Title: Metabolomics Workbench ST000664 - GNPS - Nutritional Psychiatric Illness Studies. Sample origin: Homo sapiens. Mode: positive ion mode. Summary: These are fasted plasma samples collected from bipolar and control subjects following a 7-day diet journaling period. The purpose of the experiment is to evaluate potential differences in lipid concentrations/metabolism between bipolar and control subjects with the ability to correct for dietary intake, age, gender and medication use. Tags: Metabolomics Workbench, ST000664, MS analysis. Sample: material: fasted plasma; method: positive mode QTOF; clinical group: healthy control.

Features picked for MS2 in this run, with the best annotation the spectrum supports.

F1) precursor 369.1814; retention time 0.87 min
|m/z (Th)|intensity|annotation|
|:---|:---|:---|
|83.049|16|C5H7O+|
|175.015|8||
|227.046|6|C12H7N2O3+|
|257.055|13|C13H9N2O4+|
|313.118|100|C17H17N2O4+ (loss of C4H8)|
|369.180|67|C21H25N2O4+ (precursor)|
Result: Ion formula probably C21H25N2O4+.

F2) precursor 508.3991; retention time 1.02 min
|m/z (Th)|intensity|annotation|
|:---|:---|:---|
|327.253|10|C19H35O4+|
|357.275|8||
|377.264|14||
|385.347|12|C27H45O+|
|403.357|28|C27H47O2+|
|413.336|15||
|419.344|7||
|427.353|10||
|435.230|9||
|437.340|22|C30H45O2+ (loss of H9NO3)|
|455.353|36|C30H47O3+ (loss of 2 H2O + NH3)|
|473.361|100|C30H49O4+ (loss of H2O + NH3)|
|491.290|11||
|491.369|79||
Result: Ion C30H54NO5+, likely [M+NH4]+ of C30H50O5; structure open.

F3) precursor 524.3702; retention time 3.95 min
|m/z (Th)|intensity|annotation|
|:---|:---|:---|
|59.063|1||
|165.922|5||
|165.929|2||
|184.076|27|C12H10NO+|
|195.036|2||
|263.235|1||
|324.230|3|C15H35NO4P+|
|381.292|19||
|382.302|3||
|471.415|5||
|489.428|3||
|489.448|2||
|506.343|5||
|524.369|100|C26H55NO7P+ (precursor)|
Result: Ion formula C26H55NO7P+; adduct and structure open. Class: Glycerophospholipids.

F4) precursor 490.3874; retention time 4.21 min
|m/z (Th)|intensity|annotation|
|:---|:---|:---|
|83.089|10||
|100.113|69|C6H14N+|
|195.036|7||
|299.239|9|C21H31O+|
|393.332|5||
|490.390|100|C30H52NO4+ (precursor)|
Result: Ion formula C30H52NO4+; adduct and structure open. Class: Steroids and steroid derivatives.

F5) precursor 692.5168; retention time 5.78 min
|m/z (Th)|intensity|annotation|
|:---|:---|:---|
|184.073|75|C5H15NO4P+|
|185.080|10|C9H13O4+|
|692.524|100|C37H75NO8P+ (precursor)|
Result: Fragments are those of a phosphatidylcholine. Mass fits PC 29:0, C37H74NO8P, as [M+H]+.

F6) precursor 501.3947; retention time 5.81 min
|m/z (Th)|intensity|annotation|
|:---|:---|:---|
|117.037|26|C5H9OS+|
|217.126|5|C11H21O2S+|
|341.307|53|C21H41O3+|
|409.349|7|C26H49OS+ (loss of C3H8O3)|
|427.377|8|C26H51O4+ (loss of C3H6S)|
|483.387|100|C29H55O3S+ (loss of H2O)|
Result: C29H57O4S+ fits the precursor and fragments; [M+H]+ of C29H56O4S. Structure not assigned.

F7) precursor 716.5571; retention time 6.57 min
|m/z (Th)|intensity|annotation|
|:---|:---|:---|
|184.073|27|C5H15NO4P+|
|575.501|29|C37H67O4+|
|716.554|100|C40H79NO7P+ (precursor)|
Result: Ion C40H79NO7P+, likely [M+H]+ of C40H78NO7P; structure open. Class: Glycerophospholipids.

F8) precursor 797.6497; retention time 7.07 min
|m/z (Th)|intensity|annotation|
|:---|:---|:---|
|184.073|100|C5H15NO4P+|
|185.076|8||
|625.514|8||
|749.505|11||
|786.597|77||
|787.602|7||
Result: Ion formula C46H90N2O6P+; adduct and structure open. Class: Sphingolipids.
